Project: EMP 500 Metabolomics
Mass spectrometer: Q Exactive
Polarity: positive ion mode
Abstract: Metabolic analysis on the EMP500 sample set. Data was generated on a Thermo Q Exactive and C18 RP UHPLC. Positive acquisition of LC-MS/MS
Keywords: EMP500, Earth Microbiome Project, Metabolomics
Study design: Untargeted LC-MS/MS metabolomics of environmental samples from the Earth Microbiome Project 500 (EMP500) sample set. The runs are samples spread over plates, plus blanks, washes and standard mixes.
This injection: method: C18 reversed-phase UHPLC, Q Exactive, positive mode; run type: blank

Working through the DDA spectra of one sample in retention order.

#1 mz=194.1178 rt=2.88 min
58.0656  0.159 "C3H8N+"; 89.0599  0.031; 107.0493  0.028 "C7H7O+ (loss of C4H9NO)"; 135.0442  0.524 "C8H7O2+ (loss of C3H9N)"; 194.1178  1.000 "C11H16NO2+ (precursor)"
Interpretation: C11H16NO2+; most likely C11H16NO2 as [M]+. No structure assigned. Estimated probability 0.88.
Candidates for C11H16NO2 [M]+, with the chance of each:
  (4-carboxyphenyl)methyl-trimethylazanium, C[N+](C)(C)Cc1ccc(C(=O)O)cc1 (0.57)
  (3-carboxyphenyl)methyl-trimethylazanium, C[N+](C)(C)Cc1cccc(C(=O)O)c1 (0.06)
  something else (0.37)

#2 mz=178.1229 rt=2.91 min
58.0657  0.171 "C3H8N+"; 59.0496  0.019 "C3H7O+"; 73.0287  0.268; 76.0910  0.016; 88.0217  0.099; 91.0543  0.078 "C7H7+ (loss of C4H9NO)"; 119.0493  0.367 "C8H7O+ (loss of C3H9N)"; 155.9744  0.093; 157.1764  0.018; 172.9521  0.027; 178.1227  1.000 "C11H16NO+ (precursor)"
Interpretation: Ion formula C11H16NO+; adduct and structure open. Estimated probability 1.00.
Candidates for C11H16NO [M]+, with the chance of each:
  trimethyl(phenacyl)azanium, C[N+](C)(C)CC(=O)c1ccccc1 (0.40)
  (2-formylphenyl)methyl-trimethylazanium, C[N+](C)(C)Cc1ccccc1C=O (0.14)
  (3-formylphenyl)methyl-trimethylazanium, C[N+](C)(C)Cc1cccc(C=O)c1 (0.10)
  (4-formylphenyl)methyl-trimethylazanium, C[N+](C)(C)Cc1ccc(C=O)cc1 (0.03)
  something else (0.33)

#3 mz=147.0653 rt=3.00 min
61.0289  0.146 "C2H5O2+ (loss of C4H6O2)"; 64.9276  0.101; 69.0339  1.000 "C4H5O+ (loss of C2H6O3)"; 71.0495  0.193 "C4H7O+ (loss of C2H4O3)"; 73.0287  0.104 "C3H5O2+ (loss of C3H6O2)"; 83.0494  0.364 "C5H7O+ (loss of CH2O2 + H2O)"; 85.0286  0.442 "C4H5O2+ (loss of C2H6O2)"; 87.0442  0.096 "C4H7O2+ (loss of C2H4O2)"; 103.0390  0.330 "C4H7O3+ (loss of C2H4O)"; 111.0440  0.218 "C6H7O2+ (loss of 2 H2O)"; 123.9646  0.670; 124.0151  0.751; 142.0256  0.104; 147.0654  0.881 "C6H11O4+ (precursor)"
Interpretation: Ion formula C6H11O4+; adduct and structure open. Estimated probability 1.00.
Candidates, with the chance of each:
  Isosorbide, OC1COC2C(O)COC12 as [M+H]+ (0.21)
  1,5-anhydro-glucitol, OCC1OCC(O)C(O)C1O as [M+H-H2O]+ (0.08)
  Arabino-2-deoxyhexose, OCC1OC(O)CC(O)C1O as [M+H-H2O]+ (0.07)
  2-[(1R)-1,2-dihydroxyethyl]oxolane-3,4-diol, OCC(O)C1OCC(O)C1O as [M+H-H2O]+ (0.05)
  5-[(1R)-1,2-dihydroxyethyl]oxolane-2,4-diol, OCC(O)C1OC(O)CC1O as [M+H-H2O]+ (0.03)
  something else (0.56)

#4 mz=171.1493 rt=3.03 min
72.0447  0.611 "C3H6NO+ (loss of C6H13N)"; 83.0857  0.163 "C6H11+ (loss of C3H8N2O)"; 88.9528  0.678; 89.0711  0.931 "C3H9N2O+ (loss of C6H10)"; 89.9401  0.153; 100.1122  0.860 "C6H14N+ (loss of C3H5NO)"; 106.9635  0.116; 107.9506  0.158; 125.9613  0.242; 130.0615  0.138; 130.9666  0.514; 142.1468  0.399; 148.9772  0.928; 171.1494  1.000 "C9H19N2O+ (precursor)"
Interpretation: C9H19N2O+; most likely C9H18N2O as [M+H]+. No structure assigned. Estimated probability 0.90.
Candidates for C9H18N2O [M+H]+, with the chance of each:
  3-Cyclohexyl-1,1-dimethylurea, CN(C)C(=O)NC1CCCCC1 (0.33)
  1-Cyclohexyl-3-ethylurea, CCNC(=O)NC1CCCCC1 (0.04)
  something else (0.63)

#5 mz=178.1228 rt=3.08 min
58.0657  0.218 "C3H8N+"; 73.0287  0.321; 87.0217  0.022; 88.0221  0.128; 91.0549  0.109 "C7H7+ (loss of C4H9NO)"; 102.9482  0.023; 119.0493  0.511 "C8H7O+ (loss of C3H9N)"; 120.0529  0.025; 139.0112  0.022; 146.9618  0.027; 155.9758  0.097; 159.8336  0.021; 172.9520  0.028; 178.1226  1.000 "C11H16NO+ (precursor)"
Interpretation: Ion formula C11H16NO+; adduct and structure open. Estimated probability 1.00.
Candidates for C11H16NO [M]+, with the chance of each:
  trimethyl(phenacyl)azanium, C[N+](C)(C)CC(=O)c1ccccc1 (0.40)
  (2-formylphenyl)methyl-trimethylazanium, C[N+](C)(C)Cc1ccccc1C=O (0.14)
  (3-formylphenyl)methyl-trimethylazanium, C[N+](C)(C)Cc1cccc(C=O)c1 (0.10)
  (4-formylphenyl)methyl-trimethylazanium, C[N+](C)(C)Cc1ccc(C=O)cc1 (0.03)
  something else (0.33)

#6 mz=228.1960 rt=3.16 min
67.0547  0.254 "C5H7+"; 81.0701  0.241 "C6H9+"; 83.0858  0.466 "C6H11+"; 84.9599  0.401; 95.0857  1.000 "C7H11+"; 109.1014  0.469 "C8H13+"; 128.9510  0.238; 146.9617  0.234; 151.1481  0.207 "C11H19+ (loss of C2H7NO2)"; 159.0079  0.203; 163.9409  0.622; 175.1483  0.582 "C13H19+ (loss of 2 H2O + NH3)"; 177.0189  0.533; 181.9516  0.468
Interpretation: Ion formula C13H26NO2+; adduct and structure open. Estimated probability 1.00.

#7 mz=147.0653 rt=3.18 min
57.0341  0.133 "C3H5O+ (loss of C3H6O3)"; 61.0289  0.127 "C2H5O2+ (loss of C4H6O2)"; 64.9277  0.118; 69.0339  1.000 "C4H5O+ (loss of C2H6O3)"; 71.0495  0.189 "C4H7O+ (loss of C2H4O3)"; 83.0494  0.322 "C5H7O+ (loss of CH2O2 + H2O)"; 85.0286  0.438 "C4H5O2+ (loss of C2H6O2)"; 87.0442  0.100 "C4H7O2+ (loss of C2H4O2)"; 103.0391  0.351 "C4H7O3+ (loss of C2H4O)"; 111.0442  0.189 "C6H7O2+ (loss of 2 H2O)"; 123.9645  0.937; 124.0151  0.816; 142.0257  0.102; 147.0654  0.853 "C6H11O4+ (precursor)"
Interpretation: Ion formula C6H11O4+; adduct and structure open. Estimated probability 1.00.
Candidates, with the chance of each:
  Isosorbide, OC1COC2C(O)COC12 as [M+H]+ (0.21)
  1,5-anhydro-glucitol, OCC1OCC(O)C(O)C1O as [M+H-H2O]+ (0.08)
  Arabino-2-deoxyhexose, OCC1OC(O)CC(O)C1O as [M+H-H2O]+ (0.07)
  2-[(1R)-1,2-dihydroxyethyl]oxolane-3,4-diol, OCC(O)C1OCC(O)C1O as [M+H-H2O]+ (0.05)
  5-[(1R)-1,2-dihydroxyethyl]oxolane-2,4-diol, OCC(O)C1OC(O)CC1O as [M+H-H2O]+ (0.03)
  something else (0.56)

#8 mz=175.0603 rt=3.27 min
55.0549  0.236 "C4H7+"; 57.0340  0.172 "C3H5O+"; 61.0289  0.162 "C2H5O2+"; 69.0339  1.000 "C4H5O+"; 81.0337  0.190 "C5H5O+ (loss of C2H6O4)"; 83.0493  0.734 "C5H7O+ (loss of C2H4O4)"; 85.0286  0.360 "C4H5O2+ (loss of C3H6O3)"; 87.0442  0.328 "C4H7O2+ (loss of C3H4O3)"; 99.0443  0.253 "C5H7O2+ (loss of C2H4O3)"; 111.0441  0.325 "C6H7O2+ (loss of CH2O2 + H2O)"; 129.0547  0.252 "C6H9O3+ (loss of CH2O2)"; 133.9276  0.168; 147.0654  0.454 "C6H11O4+ (loss of CO)"; 151.9379  0.370
Interpretation: Ion formula C7H11O5+; adduct and structure open. Estimated probability 1.00.

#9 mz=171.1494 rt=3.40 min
60.0449  0.099 "C2H6NO+"; 69.0702  0.087 "C5H9+"; 72.0448  0.572 "C3H6NO+ (loss of C6H13N)"; 83.0858  0.168 "C6H11+ (loss of C3H8N2O)"; 88.9528  0.365; 89.0711  0.799 "C3H9N2O+ (loss of C6H10)"; 100.1122  0.819 "C6H14N+ (loss of C3H5NO)"; 113.1076  0.142 "C6H13N2+ (loss of C3H6O)"; 125.9611  0.162; 130.0614  0.184; 130.9666  0.193; 142.1468  0.387; 148.9772  0.624; 171.1494  1.000 "C9H19N2O+ (precursor)"
Interpretation: C9H19N2O+; most likely C9H18N2O as [M+H]+. No structure assigned. Estimated probability 0.90.
Candidates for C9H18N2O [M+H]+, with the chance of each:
  3-Cyclohexyl-1,1-dimethylurea, CN(C)C(=O)NC1CCCCC1 (0.33)
  1-Cyclohexyl-3-ethylurea, CCNC(=O)NC1CCCCC1 (0.04)
  something else (0.63)

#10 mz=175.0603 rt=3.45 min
55.0547  0.199 "C4H7+"; 57.0340  0.187 "C3H5O+"; 69.0339  1.000 "C4H5O+"; 83.0494  0.636 "C5H7O+ (loss of C2H4O4)"; 85.0287  0.315 "C4H5O2+ (loss of C3H6O3)"; 87.0442  0.375 "C4H7O2+ (loss of C3H4O3)"; 99.0441  0.178 "C5H7O2+ (loss of C2H4O3)"; 103.0390  0.171 "C4H7O3+ (loss of C3H4O2)"; 111.0442  0.368 "C6H7O2+ (loss of CH2O2 + H2O)"; 129.0547  0.231 "C6H9O3+ (loss of CH2O2)"; 133.9271  0.196; 147.0652  0.379 "C6H11O4+ (loss of CO)"; 151.9375  0.366; 175.0604  0.151 "C7H11O5+ (precursor)"
Interpretation: Ion formula C7H11O5+; adduct and structure open. Estimated probability 1.00.

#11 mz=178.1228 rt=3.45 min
58.0657  0.174 "C3H8N+"; 73.0288  0.229; 74.9017  0.018; 88.0215  0.099; 91.0542  0.117 "C7H7+ (loss of C4H9NO)"; 119.0494  0.451 "C8H7O+ (loss of C3H9N)"; 137.1070  0.025; 155.9749  0.050; 178.1226  1.000 "C11H16NO+ (precursor)"
Interpretation: Ion formula C11H16NO+; adduct and structure open. Estimated probability 1.00.
Candidates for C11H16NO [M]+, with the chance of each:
  trimethyl(phenacyl)azanium, C[N+](C)(C)CC(=O)c1ccccc1 (0.40)
  (2-formylphenyl)methyl-trimethylazanium, C[N+](C)(C)Cc1ccccc1C=O (0.14)
  (3-formylphenyl)methyl-trimethylazanium, C[N+](C)(C)Cc1cccc(C=O)c1 (0.10)
  (4-formylphenyl)methyl-trimethylazanium, C[N+](C)(C)Cc1ccc(C=O)cc1 (0.03)
  something else (0.33)

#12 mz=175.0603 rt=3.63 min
55.0550  0.246 "C4H7+"; 57.0343  0.248 "C3H5O+"; 69.0339  1.000 "C4H5O+"; 81.0340  0.225 "C5H5O+ (loss of C2H6O4)"; 83.0494  0.857 "C5H7O+ (loss of C2H4O4)"; 85.0287  0.323 "C4H5O2+ (loss of C3H6O3)"; 87.0442  0.399 "C4H7O2+ (loss of C3H4O3)"; 99.0445  0.188 "C5H7O2+ (loss of C2H4O3)"; 103.0393  0.179 "C4H7O3+ (loss of C3H4O2)"; 111.0443  0.446 "C6H7O2+ (loss of CH2O2 + H2O)"; 129.0553  0.281 "C6H9O3+ (loss of CH2O2)"; 147.0654  0.599 "C6H11O4+ (loss of CO)"; 151.9380  0.414; 175.0607  0.245 "C7H11O5+ (precursor)"
Interpretation: Ion formula C7H11O5+; adduct and structure open. Estimated probability 1.00.

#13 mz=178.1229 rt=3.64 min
57.0341  0.051 "C3H5O+"; 58.0657  0.172 "C3H8N+"; 73.0288  0.369; 88.0218  0.121; 89.0599  0.036; 91.0544  0.139 "C7H7+ (loss of C4H9NO)"; 105.9856  0.021; 119.0493  0.478 "C8H7O+ (loss of C3H9N)"; 149.0223  0.027; 155.9752  0.050; 178.1226  1.000 "C11H16NO+ (precursor)"
Interpretation: Ion formula C11H16NO+; adduct and structure open. Estimated probability 1.00.
Candidates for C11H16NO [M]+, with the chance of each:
  trimethyl(phenacyl)azanium, C[N+](C)(C)CC(=O)c1ccccc1 (0.40)
  (2-formylphenyl)methyl-trimethylazanium, C[N+](C)(C)Cc1ccccc1C=O (0.14)
  (3-formylphenyl)methyl-trimethylazanium, C[N+](C)(C)Cc1cccc(C=O)c1 (0.10)
  (4-formylphenyl)methyl-trimethylazanium, C[N+](C)(C)Cc1ccc(C=O)cc1 (0.03)
  something else (0.33)

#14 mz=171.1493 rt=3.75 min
55.0548  0.039 "C4H7+"; 72.0447  0.502 "C3H6NO+ (loss of C6H13N)"; 83.0856  0.184 "C6H11+ (loss of C3H8N2O)"; 88.9526  0.184; 89.0711  0.652 "C3H9N2O+ (loss of C6H10)"; 89.9399  0.045; 100.1121  0.969 "C6H14N+ (loss of C3H5NO)"; 107.9505  0.045; 125.9610  0.089; 130.0611  0.257; 130.9668  0.164; 142.1466  0.309; 148.9772  0.417; 171.1494  1.000 "C9H19N2O+ (precursor)"
Interpretation: C9H19N2O+; most likely C9H18N2O as [M+H]+. No structure assigned. Estimated probability 0.90.
Candidates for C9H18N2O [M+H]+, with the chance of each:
  3-Cyclohexyl-1,1-dimethylurea, CN(C)C(=O)NC1CCCCC1 (0.33)
  1-Cyclohexyl-3-ethylurea, CCNC(=O)NC1CCCCC1 (0.04)
  something else (0.63)

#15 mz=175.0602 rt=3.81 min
55.0548  0.237 "C4H7+"; 61.0290  0.181 "C2H5O2+"; 69.0339  0.956 "C4H5O+"; 83.0493  1.000 "C5H7O+ (loss of C2H4O4)"; 85.0285  0.332 "C4H5O2+ (loss of C3H6O3)"; 87.0442  0.395 "C4H7O2+ (loss of C3H4O3)"; 99.0441  0.226 "C5H7O2+ (loss of C2H4O3)"; 103.0390  0.204 "C4H7O3+ (loss of C3H4O2)"; 111.0442  0.411 "C6H7O2+ (loss of CH2O2 + H2O)"; 118.0867  0.161; 129.0547  0.343 "C6H9O3+ (loss of CH2O2)"; 147.0655  0.537 "C6H11O4+ (loss of CO)"; 151.9383  0.239; 175.0602  0.215 "C7H11O5+ (precursor)"
Interpretation: Ion formula C7H11O5+; adduct and structure open. Estimated probability 1.00.

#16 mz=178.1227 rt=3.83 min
58.0657  0.175 "C3H8N+"; 73.0287  0.262; 88.0216  0.122; 91.0542  0.104 "C7H7+ (loss of C4H9NO)"; 119.0492  0.461 "C8H7O+ (loss of C3H9N)"; 136.8633  0.020; 155.9741  0.084; 178.1223  1.000 "C11H16NO+ (precursor)"
Interpretation: Ion formula C11H16NO+; adduct and structure open. Estimated probability 1.00.
Candidates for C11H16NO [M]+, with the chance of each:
  trimethyl(phenacyl)azanium, C[N+](C)(C)CC(=O)c1ccccc1 (0.40)
  (2-formylphenyl)methyl-trimethylazanium, C[N+](C)(C)Cc1ccccc1C=O (0.14)
  (3-formylphenyl)methyl-trimethylazanium, C[N+](C)(C)Cc1cccc(C=O)c1 (0.10)
  (4-formylphenyl)methyl-trimethylazanium, C[N+](C)(C)Cc1ccc(C=O)cc1 (0.03)
  something else (0.33)

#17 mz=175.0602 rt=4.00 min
55.0550  0.206 "C4H7+"; 57.0342  0.182 "C3H5O+"; 61.0290  0.190 "C2H5O2+"; 69.0339  1.000 "C4H5O+"; 81.0341  0.169 "C5H5O+ (loss of C2H6O4)"; 83.0493  0.902 "C5H7O+ (loss of C2H4O4)"; 85.0286  0.445 "C4H5O2+ (loss of C3H6O3)"; 87.0443  0.426 "C4H7O2+ (loss of C3H4O3)"; 99.0444  0.232 "C5H7O2+ (loss of C2H4O3)"; 111.0443  0.412 "C6H7O2+ (loss of CH2O2 + H2O)"; 129.0547  0.377 "C6H9O3+ (loss of CH2O2)"; 147.0654  0.448 "C6H11O4+ (loss of CO)"; 151.9387  0.306; 175.0609  0.190 "C7H11O5+ (precursor)"
Interpretation: Ion formula C7H11O5+; adduct and structure open. Estimated probability 1.00.

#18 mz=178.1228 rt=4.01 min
58.0657  0.211 "C3H8N+"; 73.0287  0.292; 88.0218  0.141; 89.0602  0.036; 91.0544  0.148 "C7H7+ (loss of C4H9NO)"; 119.0493  0.420 "C8H7O+ (loss of C3H9N)"; 128.9509  0.026; 152.1412  0.026; 155.9751  0.048; 178.1225  1.000 "C11H16NO+ (precursor)"
Interpretation: Ion formula C11H16NO+; adduct and structure open. Estimated probability 1.00.
Candidates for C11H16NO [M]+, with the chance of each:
  trimethyl(phenacyl)azanium, C[N+](C)(C)CC(=O)c1ccccc1 (0.40)
  (2-formylphenyl)methyl-trimethylazanium, C[N+](C)(C)Cc1ccccc1C=O (0.14)
  (3-formylphenyl)methyl-trimethylazanium, C[N+](C)(C)Cc1cccc(C=O)c1 (0.10)
  (4-formylphenyl)methyl-trimethylazanium, C[N+](C)(C)Cc1ccc(C=O)cc1 (0.03)
  something else (0.33)

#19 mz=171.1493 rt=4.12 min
55.0548  0.032 "C4H7+"; 72.0447  0.416 "C3H6NO+ (loss of C6H13N)"; 72.0809  0.031 "C4H10N+ (loss of C5H9NO)"; 83.0858  0.104 "C6H11+ (loss of C3H8N2O)"; 88.9527  0.121; 89.0711  0.722 "C3H9N2O+ (loss of C6H10)"; 100.1122  0.734 "C6H14N+ (loss of C3H5NO)"; 125.9612  0.074; 130.0615  0.260; 130.9668  0.112; 142.1463  0.224; 148.9776  0.206; 171.1494  1.000 "C9H19N2O+ (precursor)"
Interpretation: C9H19N2O+; most likely C9H18N2O as [M+H]+. No structure assigned. Estimated probability 0.90.

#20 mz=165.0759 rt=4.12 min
57.0341  0.219 "C3H5O+"; 61.0289  0.175 "C2H5O2+"; 69.0339  1.000 "C4H5O+ (loss of C2H8O4)"; 83.0494  0.319 "C5H7O+ (loss of CH6O4)"; 83.0605  0.183; 85.0286  0.374 "C4H5O2+ (loss of C2H8O3)"; 99.0441  0.242 "C5H7O2+ (loss of CH6O3)"; 107.0606  0.161; 111.0441  0.232 "C6H7O2+ (loss of 3 H2O)"; 124.0871  0.722; 129.0547  0.165 "C6H9O3+ (loss of 2 H2O)"; 147.0654  0.189 "C6H11O4+ (loss of H2O)"; 148.0872  0.315; 165.0764  0.197 "C6H13O5+ (precursor)"
Interpretation: C6H13O5+; most likely C6H12O5 as [M+H]+. No structure assigned. Class: Organooxygen compounds. Estimated probability 0.91.
Candidates, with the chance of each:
  1,5-anhydro-glucitol, OCC1OCC(O)C(O)C1O as [M+H]+ (0.06)
  2-[(1R)-1,2-dihydroxyethyl]oxolane-3,4-diol, OCC(O)C1OCC(O)C1O as [M+H]+ (0.05)
  Mannitol, OCC(O)C(O)C(O)C(O)CO as [M+H-H2O]+ (0.04)
  Arabino-2-deoxyhexose, OCC1OC(O)CC(O)C1O as [M+H]+ (0.04)
  something else (0.81)

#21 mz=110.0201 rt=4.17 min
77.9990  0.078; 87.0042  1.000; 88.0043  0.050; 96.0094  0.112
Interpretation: No confident match or formula.

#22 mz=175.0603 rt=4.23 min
55.0548  0.199 "C4H7+"; 57.0341  0.153 "C3H5O+"; 61.0291  0.199 "C2H5O2+"; 69.0339  1.000 "C4H5O+"; 81.0338  0.201 "C5H5O+ (loss of C2H6O4)"; 83.0492  0.779 "C5H7O+ (loss of C2H4O4)"; 85.0284  0.315 "C4H5O2+ (loss of C3H6O3)"; 87.0444  0.279 "C4H7O2+ (loss of C3H4O3)"; 99.0442  0.207 "C5H7O2+ (loss of C2H4O3)"; 103.0389  0.208 "C4H7O3+ (loss of C3H4O2)"; 111.0441  0.327 "C6H7O2+ (loss of CH2O2 + H2O)"; 129.0549  0.346 "C6H9O3+ (loss of CH2O2)"; 147.0650  0.343 "C6H11O4+ (loss of CO)"; 151.9380  0.283
Interpretation: Ion formula C7H11O5+; adduct and structure open. Estimated probability 1.00.

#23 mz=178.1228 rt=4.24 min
58.0656  0.208 "C3H8N+"; 73.0287  0.210; 88.0217  0.106; 91.0541  0.152 "C7H7+ (loss of C4H9NO)"; 119.0493  0.464 "C8H7O+ (loss of C3H9N)"; 136.0870  0.023; 155.9746  0.037; 178.1225  1.000 "C11H16NO+ (precursor)"
Interpretation: Ion formula C11H16NO+; adduct and structure open. Estimated probability 1.00.
Candidates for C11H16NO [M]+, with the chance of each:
  trimethyl(phenacyl)azanium, C[N+](C)(C)CC(=O)c1ccccc1 (0.40)
  (2-formylphenyl)methyl-trimethylazanium, C[N+](C)(C)Cc1ccccc1C=O (0.14)
  (3-formylphenyl)methyl-trimethylazanium, C[N+](C)(C)Cc1cccc(C=O)c1 (0.10)
  (4-formylphenyl)methyl-trimethylazanium, C[N+](C)(C)Cc1ccc(C=O)cc1 (0.03)
  something else (0.33)

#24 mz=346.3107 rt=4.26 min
71.0495  0.123 "C4H7O+"; 80.9483  0.071; 81.0700  0.054 "C6H9+"; 90.9767  0.040; 95.0856  0.101 "C7H11+"; 109.1015  0.049 "C8H13+"; 136.1123  0.069 "C9H14N+"; 211.2061  1.000 "C14H27O+"; 212.2088  0.044; 346.3119  0.358 "C23H40NO+ (precursor)"
Interpretation: C23H40NO+; most likely C23H40NO as [M]+. No structure assigned. Class: Benzene and substituted derivatives. Estimated probability 0.96.
Candidates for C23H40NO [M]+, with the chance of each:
  CCCCCCCCCCC(=O)CCC[N+](C)(C)Cc1ccccc1 (in silico) (0.17)
  something else (0.83)

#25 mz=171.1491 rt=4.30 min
55.0549  0.089 "C4H7+"; 69.0704  0.039 "C5H9+"; 72.0448  0.457 "C3H6NO+ (loss of C6H13N)"; 72.0811  0.033 "C4H10N+ (loss of C5H9NO)"; 83.0859  0.135 "C6H11+ (loss of C3H8N2O)"; 88.9528  0.043; 89.0711  0.745 "C3H9N2O+ (loss of C6H10)"; 100.1121  0.769 "C6H14N+ (loss of C3H5NO)"; 113.1078  0.036 "C6H13N2+ (loss of C3H6O)"; 130.0613  0.288; 130.9667  0.102; 142.1464  0.215; 148.9767  0.158; 171.1494  1.000 "C9H19N2O+ (precursor)"
Interpretation: C9H19N2O+; most likely C9H18N2O as [M+H]+. No structure assigned. Estimated probability 0.91.

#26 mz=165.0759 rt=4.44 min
57.0340  0.226 "C3H5O+"; 61.0289  0.161 "C2H5O2+"; 69.0339  1.000 "C4H5O+ (loss of C2H8O4)"; 83.0494  0.280 "C5H7O+ (loss of CH6O4)"; 83.0606  0.298; 85.0286  0.355 "C4H5O2+ (loss of C2H8O3)"; 99.0442  0.230 "C5H7O2+ (loss of CH6O3)"; 107.0606  0.215; 111.0442  0.213 "C6H7O2+ (loss of 3 H2O)"; 124.0871  0.864; 129.0547  0.153 "C6H9O3+ (loss of 2 H2O)"; 147.0654  0.168 "C6H11O4+ (loss of H2O)"; 148.0870  0.423; 165.0762  0.182 "C6H13O5+ (precursor)"
Interpretation: C6H13O5+; most likely C6H12O5 as [M+H]+. No structure assigned. Class: Organooxygen compounds. Estimated probability 0.91.
Candidates, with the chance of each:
  1,5-anhydro-glucitol, OCC1OCC(O)C(O)C1O as [M+H]+ (0.06)
  2-[(1R)-1,2-dihydroxyethyl]oxolane-3,4-diol, OCC(O)C1OCC(O)C1O as [M+H]+ (0.05)
  Mannitol, OCC(O)C(O)C(O)C(O)CO as [M+H-H2O]+ (0.04)
  Arabino-2-deoxyhexose, OCC1OC(O)CC(O)C1O as [M+H]+ (0.04)
  something else (0.81)

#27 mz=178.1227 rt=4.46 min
58.0656  0.236 "C3H8N+"; 62.9822  0.025; 67.9368  0.023; 73.0288  0.282; 88.0217  0.125; 90.0129  0.027; 91.0545  0.172 "C7H7+ (loss of C4H9NO)"; 99.0582  0.022; 119.0494  0.558 "C8H7O+ (loss of C3H9N)"; 121.1437  0.025; 155.9753  0.098; 178.1223  1.000 "C11H16NO+ (precursor)"
Interpretation: Ion formula C11H16NO+; adduct and structure open. Estimated probability 1.00.
Candidates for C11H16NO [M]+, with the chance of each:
  trimethyl(phenacyl)azanium, C[N+](C)(C)CC(=O)c1ccccc1 (0.40)
  (2-formylphenyl)methyl-trimethylazanium, C[N+](C)(C)Cc1ccccc1C=O (0.14)
  (3-formylphenyl)methyl-trimethylazanium, C[N+](C)(C)Cc1cccc(C=O)c1 (0.10)
  (4-formylphenyl)methyl-trimethylazanium, C[N+](C)(C)Cc1ccc(C=O)cc1 (0.03)
  something else (0.33)

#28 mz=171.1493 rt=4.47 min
55.0548  0.039 "C4H7+"; 72.0447  0.611 "C3H6NO+ (loss of C6H13N)"; 83.0858  0.145 "C6H11+ (loss of C3H8N2O)"; 88.9527  0.042; 89.0711  0.765 "C3H9N2O+ (loss of C6H10)"; 100.1121  0.671 "C6H14N+ (loss of C3H5NO)"; 125.9612  0.033; 130.0613  0.442; 130.9666  0.050; 142.1468  0.119; 148.9771  0.218; 171.1494  1.000 "C9H19N2O+ (precursor)"
Interpretation: C9H19N2O+; most likely C9H18N2O as [M+H]+. No structure assigned. Estimated probability 0.92.

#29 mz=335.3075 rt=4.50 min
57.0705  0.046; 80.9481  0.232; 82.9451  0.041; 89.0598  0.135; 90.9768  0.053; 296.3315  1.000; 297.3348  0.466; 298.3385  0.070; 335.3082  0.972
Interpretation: Unassigned.

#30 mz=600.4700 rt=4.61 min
57.0704  0.421 "C4H9+"; 71.0859  0.355 "C5H11+"; 73.0652  0.058 "C4H9O+"; 85.1014  0.304 "C6H13+"; 87.0443  0.048 "C4H7O2+"; 89.0599  1.000 "C4H9O2+"; 99.1170  0.069 "C7H15+"; 111.1167  0.055 "C8H15+"; 117.0912  0.073 "C6H13O2+"; 133.0861  0.619 "C6H13O3+"; 177.1123  0.183 "C8H17O4+"; 221.1386  0.054 "C10H21O5+"; 583.4429  0.052 "C30H63O10+ (loss of NH3)"
Interpretation: Putatively Polidocanol (C30H62O10, [M+NH4]+): CCCCCCCCCCCCOCCOCCOCCOCCOCCOCCOCCOCCOCCO Chain isomers are possible. (Organic oxygen compounds / Organooxygen compounds)

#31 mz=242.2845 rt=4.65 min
57.0704  0.365 "C4H9+"; 71.0859  0.290 "C5H11+"; 85.1014  0.186 "C6H13+"; 184.8894  0.018; 242.2845  1.000 "C16H36N+ (precursor)"
Interpretation: Ion formula C16H36N+; adduct and structure open. Class: Organonitrogen compounds. Estimated probability 1.00.

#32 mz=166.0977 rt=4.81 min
69.0339  0.202 "C4H5O+ (loss of C4H7N3)"; 83.0493  0.067 "C5H7O+ (loss of C3H5N3)"; 83.0606  0.094 "C4H7N2+ (loss of C4H5NO)"; 84.9599  0.164; 85.0286  0.083; 99.0441  0.043; 107.0603  0.062 "C6H7N2+ (loss of C2H5NO)"; 124.0871  1.000 "C6H10N3+ (loss of C2H2O)"; 125.0711  0.080 "C6H9N2O+ (loss of C2H3N)"; 125.0823  0.113; 148.0871  0.141 "C8H10N3+ (loss of H2O)"; 166.0976  0.387 "C8H12N3O+ (precursor)"
Interpretation: C8H12N3O+; most likely C8H11N3O as [M+H]+. No structure assigned. Estimated probability 0.78.

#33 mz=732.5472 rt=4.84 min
57.0704  0.234 "C4H9+"; 71.0859  0.231 "C5H11+"; 73.0651  0.089 "C4H9O+"; 85.1014  0.160 "C6H13+"; 87.0442  0.125 "C4H7O2+"; 89.0598  1.000 "C4H9O2+"; 117.0912  0.102 "C6H13O2+"; 133.0861  0.479 "C6H13O3+"; 177.1124  0.163 "C8H17O4+"; 257.2480  0.060 "C16H33O2+"
Interpretation: C36H78NO13+; most likely C36H74O13 as [M+NH4]+. No structure assigned. Class: Organooxygen compounds. Estimated probability 0.91.
Candidates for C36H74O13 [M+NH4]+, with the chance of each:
  CCCCCCCCCCCCOCCOCCOCCOCCOCCOCCOCCOCCOCCOCCOCCOCCO (0.46)
  something else (0.54)
